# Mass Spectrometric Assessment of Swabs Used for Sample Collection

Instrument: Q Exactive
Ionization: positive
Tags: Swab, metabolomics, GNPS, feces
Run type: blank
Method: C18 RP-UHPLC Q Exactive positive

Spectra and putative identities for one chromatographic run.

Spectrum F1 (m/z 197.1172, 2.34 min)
TOP | 179.1068 [C11H15O2+ (loss of H2O)]
HIGH | 151.0391 / 137.0963 [C9H13O+ (loss of C2H4O2)] / 133.1010 [C10H13+ (loss of CH2O2 + H2O)] / 197.1161 [C11H17O3+ (precursor)] / 109.0649 [C7H9O+ (loss of C4H8O2)] / 179.0703 / 107.0854 [C8H11+ (loss of C3H6O3)] / 153.0913 [C9H13O2+ (loss of C2H4O)] / 161.0964 [C11H13O+ (loss of 2 H2O)] / 109.1011 [C8H13+ (loss of C3H4O3)] / 81.0700 [C6H9+] / 151.1117 [C10H15O+ (loss of CH2O2)] / 95.0491 [C6H7O+] / 113.9639 / 137.0603 [C8H9O2+ (loss of C3H8O)] / 135.1168 [C10H15+ (loss of CH2O3)] / 123.0806 [C8H11O+ (loss of C3H6O2)] / 93.0699 [C7H9+] / 95.0855 [C7H11+] / 73.0287 [C3H5O2+]
MID | 105.0699 [C8H9+ (loss of C3H8O3)]
Annotation: Composition C11H17O3+; not identified further. (p = 1.00)

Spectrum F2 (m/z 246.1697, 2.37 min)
TOP | 183.1017 [C10H15O3+ (loss of C2H9NO)] / 186.1487 [C10H20NO2+ (loss of C2H4O2)]
HIGH | 169.0859 [C9H13O3+ (loss of C3H11NO)] / 246.1692 [C12H24NO4+ (precursor)] / 153.0912 [C9H13O2+ (loss of C3H11NO2)] / 99.0440 [C5H7O2+] / 165.0908 [C10H13O2+ (loss of C2H11NO2)] / 116.0704 / 229.1070
MID | 123.0803 [C8H11O+] / 98.0599 / 168.1381 [C10H18NO+ (loss of C2H6O3)] / 211.0963 / 193.1230 [C12H17O2+ (loss of 2 H2O + NH3)] / 87.0440 [C4H7O2+] / 119.0853 [C9H11+] / 109.0647 [C7H9O+] / 141.0911 [C8H13O2+] / 211.1331 [C12H19O3+ (loss of H2O + NH3)]
LOW | 95.0855 [C7H11+] / 147.0804 [C10H11O+ (loss of C2H13NO3)] / 107.0857 [C8H11+]
Annotation: Composition C12H24NO4+; not identified further. (p = 0.99)

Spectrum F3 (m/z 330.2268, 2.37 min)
TOP | 130.1225 [C7H16NO+] / 330.2269 [C17H32NO5+ (precursor)]
HIGH | 123.1167 [C9H15+]
MID | 81.0700 [C6H9+] / 90.0912 [C4H12NO+]
LOW | 86.0966 [C5H12N+] / 84.0810 / 93.0696 / 71.0496 / 123.0807 / 111.0808 / 72.0809 / 167.0723 / 99.0438 / 95.0495
Annotation: Likely formula C17H31NO5 ([M+H]+, ion C17H32NO5+). (p = 0.96)

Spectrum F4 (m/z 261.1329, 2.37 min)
TOP | 123.0803 [C8H11O+]
HIGH | 95.0854 [C7H11+] / 151.0753 [C9H11O2+] / 243.1223 [C12H19O5+ (loss of H2O)]
MID | 81.0700 [C6H9+] / 187.0963 [C9H15O4+ (loss of C3H6O2)] / 141.0910 [C8H13O2+] / 105.0697 [C8H9+] / 169.0864 [C9H13O3+ (loss of C3H8O3)] / 79.0544 [C6H7+] / 99.0441 [C5H7O2+]
LOW | 215.0598 / 84.9598 / 97.0646 [C6H9O+] / 159.1014 [C8H15O3+] / 109.0650 [C7H9O+] / 237.9085 / 225.1127 / 119.0859 / 111.0805 / 102.9702 / 207.1375
Annotation: Likely formula C12H20O6 ([M+H]+, ion C12H21O6+). (p = 0.80)

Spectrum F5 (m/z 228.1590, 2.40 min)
TOP | 169.0858 [C9H13O3+ (loss of C3H9N)]
HIGH | 99.0440 [C5H7O2+] / 163.9400 / 183.1014 [C10H15O3+ (loss of C2H7N)] / 193.1224 [C12H17O2+ (loss of H2O + NH3)] / 123.0805 [C8H11O+] / 153.0909 [C9H13O2+ (loss of C3H9NO)]
MID | 125.0596 [C7H9O2+] / 165.0907 [C10H13O2+ (loss of C2H9NO)] / 95.0854 [C7H11+] / 141.0909 [C8H13O2+ (loss of C4H9NO)] / 181.9510 / 193.0857 / 81.0700 [C6H9+] / 149.0960 [C10H13O+ (loss of C2H9NO2)] / 107.0854 [C8H11+] / 95.0490 [C6H7O+] / 167.0702 / 151.0755 [C9H11O2+ (loss of C3H11NO)] / 211.0962 / 109.0647 [C7H9O+] / 128.9506
Annotation: Composition C12H22NO3+; not identified further. (p = 0.90)

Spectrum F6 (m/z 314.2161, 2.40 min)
TOP | 103.0753 [C5H11O2+] / 89.0596 [C4H9O2+]
HIGH | 193.1382 / 59.0495 [C3H7O+] / 133.0858 [C6H13O3+] / 297.1910 [C13H29O7+ (loss of NH3)] / 102.0911
MID | 147.1013 [C7H15O3+] / 149.0598 [C9H9O2+] / 123.1166 [C9H15+] / 202.1070 / 153.0544 [C8H9O3+]
LOW | 81.0701 [C6H9+] / 177.1123 / 123.0803 [C8H11O+] / 227.0594 / 145.0492 [C6H9O4+] / 206.1470 / 95.0858 [C7H11+] / 109.0645 [C7H9O+] / 111.0804 [C7H11O+] / 99.0438
Annotation: Composition C13H32NO7+; not identified further. Class: Organooxygen compounds. (p = 1.00)

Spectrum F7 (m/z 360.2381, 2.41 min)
TOP | 360.2380 [C18H34NO6+ (precursor)] / 102.0913 [C5H12NO+]
HIGH | 146.1174 [C7H16NO2+] / 159.0652 [C7H11O4+]
MID | 123.1167 [C9H15+] / 62.0604 [C2H8NO+] / 99.0439 [C5H7O2+] / 137.0598 [C8H9O2+] / 81.0699 [C6H9+]
LOW | 197.1168 [C11H17O3+] / 84.0809 [C5H10N+] / 115.0386 / 106.0861 / 172.1334 / 149.0968 / 135.1161 / 161.8912 / 85.0285 / 158.1186 / 100.1125 / 70.0657 / 95.0494
Annotation: Likely formula C18H33NO6 ([M+H]+, ion C18H34NO6+). (p = 0.96).
Candidates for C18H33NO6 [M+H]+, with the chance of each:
  COC(=O)CCC(=O)OC1CC(C)(C)N(OCC(C)(C)O)C(C)(C)C1, p=0.04
  CC(C)(O)CON1C(C)(C)CC(OC(=O)CCCC(=O)O)CC1(C)C, p=0.03
  CC1(C)CC(O)CC(C)(C)N1CCOCCOC(=O)CCCC(=O)O (in silico), p=0.03
  other, p=0.90

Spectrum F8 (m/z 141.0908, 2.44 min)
TOP | 95.0855 [C7H11+ (loss of CH2O2)]
HIGH | 113.9636
MID | 112.0869 / 97.0648 [C6H9O+ (loss of C2H4O)] / 131.9742 / 85.0761 / 72.9373 / 67.0545 [C5H7+ (loss of C3H6O2)] / 141.0910 [C8H13O2+ (precursor)] / 116.9657
LOW | 81.0699 [C6H9+ (loss of C2H4O2)] / 90.9477 / 98.0715 / 56.9652 / 95.0491 [C6H7O+ (loss of C2H6O)] / 123.0803 [C8H11O+ (loss of H2O)] / 96.0888 / 74.0966 / 113.0964 [C7H13O+ (loss of CO)] / 58.0656 / 117.9660 / 56.9427
Annotation: Composition C8H13O2+; not identified further. (p = 0.99)

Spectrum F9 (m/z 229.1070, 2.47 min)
TOP | 169.0859 [C9H13O3+ (loss of C2H4O2)]
HIGH | 183.1015 [C10H15O3+ (loss of CH2O2)]
MID | 165.0910 [C10H13O2+ (loss of CH2O2 + H2O)] / 74.0602 / 99.0440 [C5H7O2+] / 141.0909 [C8H13O2+ (loss of C3H4O3)] / 211.0962 [C11H15O4+ (loss of H2O)] / 153.0910 [C9H13O2+ (loss of C2H4O3)] / 102.0911 / 193.0854 [C11H13O3+ (loss of 2 H2O)] / 123.0803 [C8H11O+]
LOW | 193.1223 / 123.1165 [C9H15+] / 95.0853 [C7H11+] / 147.0805 [C10H11O+ (loss of CH6O4)] / 151.0759 [C9H11O2+ (loss of C2H6O3)] / 137.0968 [C9H13O+ (loss of C2H4O4)] / 83.0855 [C6H11+] / 170.0889 / 81.0698 [C6H9+] / 95.0490 [C6H7O+] / 109.0648 [C7H9O+]
Annotation: Composition C11H17O5+; not identified further. (p = 1.00)

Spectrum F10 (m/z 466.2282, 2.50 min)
TOP | 213.1122 [C11H17O4+]
HIGH | 167.0703 [C9H11O3+] / 195.1016 [C11H15O3+] / 163.0753 [C10H11O2+] / 287.1485 [C14H23O6+]
MID | 153.1273 [C10H17O+]
LOW | 211.0965 [C11H15O4+] / 107.0491 [C7H7O+] / 135.0805 [C9H11O+] / 135.1165 [C10H15+] / 214.1148 / 164.0785 / 168.0735 / 447.3398 / 95.0855 / 104.9738
Annotation: Likely formula C20H32O11 ([M+NH4]+, ion C20H36NO11+). (p = 0.99).
Candidates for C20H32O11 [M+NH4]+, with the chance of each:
  COc1cc(CCCO)cc(OC)c1OC(CO)COC1OC(CO)C(O)C(O)C1O (in silico), p=0.14
  COc1cc(OC(CO)COC2OC(CO)C(O)C(O)C2O)c(OC)cc1CCCO, p=0.06
  other, p=0.80

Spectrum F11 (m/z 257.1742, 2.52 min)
TOP | 111.0804 [C7H11O+]
MID | 102.0914 / 123.1168 [C9H15+] / 130.1226 / 125.0960 [C8H13O+] / 81.0700 [C6H9+] / 221.1531 [C14H21O2+ (loss of 2 H2O)] / 181.1225 [C11H17O2+ (loss of C3H8O2)]
LOW | 99.0440 [C5H7O2+] / 85.0648 [C5H9O+] / 163.1119 [C11H15O+ (loss of C3H10O3)] / 95.0488 [C6H7O+] / 97.0648 [C6H9O+] / 95.0855 [C7H11+] / 141.0909 [C8H13O2+] / 121.1012 [C9H13+] / 127.0752 [C7H11O2+] / 123.0804 [C8H11O+] / 93.0698 [C7H9+] / 109.0647 [C7H9O+] / 239.1641 [C14H23O3+ (loss of H2O)] / 99.0807 [C6H11O+]
Annotation: Composition C14H25O4+; not identified further. (p = 0.99)

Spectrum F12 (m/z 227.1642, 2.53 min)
TOP | 123.0804 [C8H11O+] / 99.0440 [C5H7O2+] / 209.1534 [C13H21O2+ (loss of H2O)]
HIGH | 151.1118 [C10H15O+ (loss of C3H8O2)] / 133.1011 [C10H13+ (loss of C3H10O3)] / 71.0494 [C4H7O+] / 191.1428 [C13H19O+ (loss of 2 H2O)] / 173.1325 [C13H17+ (loss of 3 H2O)] / 93.0698 [C7H9+]
MID | 109.1012 [C8H13+] / 107.0855 [C8H11+] / 153.0907 [C9H13O2+ (loss of C4H10O)] / 149.1324 [C11H17+ (loss of C2H6O3)] / 121.1011 [C9H13+] / 135.0805 / 99.0803 / 95.0856 [C7H11+] / 109.0647 [C7H9O+] / 111.0803 [C7H11O+] / 149.0962 [C10H13O+ (loss of C3H10O2)] / 119.0856 [C9H11+] / 81.0699 [C6H9+]
Annotation: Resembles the [M+H]+ spectrum of 7-methylidene-10-oxo-4-propan-2-ylundec-5-enoic acid (C=C(C=CC(CCC(=O)O)C(C)C)CCC(C)=O, m/z 253.1798); the precursor differs by -C2H2. Ion C13H23O3+, neutral C13H22O3. The scaffold is a hypothesis.

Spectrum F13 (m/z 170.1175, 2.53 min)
TOP | 125.0960 [C8H13O+ (loss of CH3NO)] / 107.0854 [C8H11+ (loss of CH5NO2)] / 97.1011 [C7H13+ (loss of C2H3NO2)]
HIGH | 143.1066 [C8H15O2+ (loss of HCN)] / 83.0856 [C6H11+ (loss of C3H5NO2)] / 170.1174 [C9H16NO2+ (precursor)] / 124.1120 [C8H14N+ (loss of CH2O2)] / 55.0547 [C4H7+] / 153.0909 [C9H13O2+ (loss of NH3)] / 135.0803 [C9H11O+ (loss of H2O + NH3)] / 79.0543 [C6H7+ (loss of C3H9NO2)]
MID | 81.0700 [C6H9+ (loss of C3H7NO2)] / 67.0545 [C5H7+] / 71.0493 [C4H7O+ (loss of C5H9NO)] / 142.1226 [C8H16NO+ (loss of CO)] / 93.0698 [C7H9+ (loss of C2H7NO2)] / 109.1011 [C8H13+ (loss of CH3NO2)] / 151.0752
LOW | 100.1121 [C6H14N+ (loss of C3H2O2)] / 86.0600 [C4H8NO+ (loss of C5H8O)] / 69.0338 [C4H5O+] / 69.0701 [C5H9+]
Annotation: Composition C9H16NO2+; not identified further. (p = 1.00).
Candidates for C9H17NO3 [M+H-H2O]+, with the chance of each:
  9-amino-9-oxononanoic acid, NC(=O)CCCCCCCC(=O)O, p=0.10
  other, p=0.90

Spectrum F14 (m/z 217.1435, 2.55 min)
TOP | 97.1012 [C7H13+] / 217.1434 [C11H21O4+ (precursor)]
HIGH | 55.0547 [C4H7+] / 125.0961 [C8H13O+ (loss of C3H8O3)] / 83.0856 [C6H11+] / 107.0855 [C8H11+] / 79.0544 [C6H7+] / 199.1120
MID | 57.0340 [C3H5O+] / 81.0700 [C6H9+] / 69.0701 [C5H9+] / 67.0546 [C5H7+] / 171.1164 / 176.9721
LOW | 95.0854 [C7H11+] / 119.0855 [C9H11+ (loss of C2H10O4)] / 123.0803 [C8H11O+ (loss of C3H10O3)] / 83.0491 [C5H7O+] / 93.0698 [C7H9+] / 143.1066 [C8H15O2+ (loss of C3H6O2)] / 69.0336 [C4H5O+] / 95.0491 [C6H7O+]
Annotation: Composition C11H21O4+; not identified further. (p = 1.00)

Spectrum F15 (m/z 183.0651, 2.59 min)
TOP | 123.0440 [C7H7O2+ (loss of C2H4O2)] / 95.0491 [C6H7O+ (loss of C3H4O3)]
HIGH | 155.0702 [C8H11O3+ (loss of CO)]
MID | 140.0467 [C7H8O3+•]
LOW | 113.9636 / 183.0652 [C9H11O4+ (precursor)] / 131.9742 / 67.0545 [C5H7+] / 124.0474 / 96.0524 / 105.0447 / 159.9691 / 123.0798 / 141.9586 / 125.0596 / 72.9373 / 165.0909 / 77.0387 [C6H5+ phenyl] / 156.0738
Annotation: [M+H]+, C9H10O4, COc1cc(C=O)cc(OC)c1O, Syringaldehyde [level 2]. Belongs to Phenols.

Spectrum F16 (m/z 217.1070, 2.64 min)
TOP | 155.0703 [C8H11O3+ (loss of C2H6O2)] / 173.0809 [C8H13O4+ (loss of C2H4O)]
HIGH | 111.0440 [C6H7O2+] / 217.1071 [C10H17O5+ (precursor)]
MID | 129.0546 [C6H9O3+ (loss of C4H8O2)] / 83.0492 [C5H7O+] / 101.0597 [C5H9O2+] / 89.0597 [C4H9O2+] / 199.0965 [C10H15O4+ (loss of H2O)]
LOW | 55.0547 [C4H7+] / 127.0752 [C7H11O2+ (loss of C3H6O3)] / 85.0648 / 156.0737 / 83.0856 / 174.0842 / 87.0441 / 89.0234 / 113.0596 / 67.0545 / 147.0650 / 111.0802 / 112.0474
Annotation: Composition C10H17O5+; not identified further. (p = 0.99)

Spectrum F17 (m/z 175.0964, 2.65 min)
TOP | 83.0856 [C6H11+ (loss of C2H4O4)]
HIGH | 111.0804 [C7H11O+ (loss of CH2O2 + H2O)]
MID | 175.0967 [C8H15O4+ (precursor)] / 55.0547 [C4H7+] / 69.0702 [C5H9+]
LOW | 157.0861 [C8H13O3+ (loss of H2O)] / 129.0909 [C7H13O2+ (loss of CH2O2)] / 139.0752 [C8H11O2+ (loss of 2 H2O)] / 84.0889 / 55.0183 [C3H3O+] / 87.0803 [C5H11O+ (loss of C3H4O3)] / 93.0699 [C7H9+ (loss of CH6O4)] / 67.0546 [C5H7+] / 112.0838 / 125.0024 / 121.0650 [C8H9O+ (loss of 3 H2O)] / 97.0648 [C6H9O+ (loss of C2H6O3)] / 95.0856 [C7H11+ (loss of CH4O4)]
Annotation: Putatively Suberic acid (C8H14O4, [M+H]+): O=C(O)CCCCCCC(=O)O. Class: Lipids and lipid-like molecules / Fatty Acyls.

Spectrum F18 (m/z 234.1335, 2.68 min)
TOP | 125.0960 [C8H13O+] / 97.1011 [C7H13+] / 217.1069 [C10H17O5+ (loss of NH3)]
HIGH | 173.0809 [C8H13O4+ (loss of C2H7NO)] / 217.1423 / 107.0854 [C8H11+] / 155.0703 [C8H11O3+ (loss of C2H9NO2)] / 55.0547 [C4H7+] / 83.0856 [C6H11+]
MID | 111.0439 [C6H7O2+] / 79.0543 [C6H7+] / 143.1070 [C8H15O2+ (loss of C2H5NO3)] / 67.0547 [C5H7+] / 81.0703 [C6H9+]
LOW | 175.1124 / 95.0857 [C7H11+] / 69.0339 [C4H5O+] / 97.0651 [C6H9O+] / 59.0496 [C3H7O+] / 215.0598 / 99.0441 [C5H7O2+] / 129.0546 [C6H9O3+]
Annotation: Composition C10H20NO5+; not identified further. (p = 1.00)

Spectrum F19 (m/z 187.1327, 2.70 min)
TOP | 97.0648 [C6H9O+ (loss of C4H10O2)] / 141.0909 [C8H13O2+ (loss of C2H6O)]
MID | 95.0855 [C7H11+ (loss of C3H8O3)] / 81.0700 [C6H9+] / 123.0804 [C8H11O+ (loss of C2H8O2)]
LOW | 142.0947 / 55.0182 / 98.0681 / 163.9402 / 55.9348 / 67.0544 / 90.9477 / 164.9842 / 85.0284 / 79.0545 / 123.9454 / 181.9513 / 99.0804 / 128.9504 / 146.9617 / 55.0548 / 105.9349
Annotation: Likely formula C10H18O3 ([M+H]+, ion C10H19O3+). (p = 0.96).
Candidates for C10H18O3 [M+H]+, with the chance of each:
  ethyl 3-(oxan-3-yl)propanoate, CCOC(=O)CCC1CCCOC1, p=0.09
  ethyl 2-(2-methyloxan-4-yl)acetate, CCOC(=O)CC1CCOC(C)C1, p=0.04
  other, p=0.87

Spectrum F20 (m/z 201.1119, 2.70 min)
TOP | 137.0961 [C9H13O+ (loss of CH2O2 + H2O)] / 119.0855 [C9H11+ (loss of CH6O4)]
HIGH | 95.0855 [C7H11+]
MID | 201.1121 [C10H17O4+ (precursor)] / 109.1012 [C8H13+ (loss of C2H4O4)] / 165.0910 [C10H13O2+ (loss of 2 H2O)] / 147.0804 [C10H11O+ (loss of 3 H2O)] / 91.0542 [C7H7+] / 93.0699 [C7H9+]
LOW | 155.1064 [C9H15O2+ (loss of CH2O2)] / 131.9742 / 67.0545 [C5H7+] / 183.1015 [C10H15O3+ (loss of H2O)] / 128.9506 / 101.0233 [C4H5O3+] / 146.9610 / 81.0701 [C6H9+] / 123.0805 [C8H11O+ (loss of C2H6O3)] / 149.9848 / 138.0993 / 120.0889 / 97.0649
Annotation: Composition C10H17O4+; not identified further. (p = 1.00)
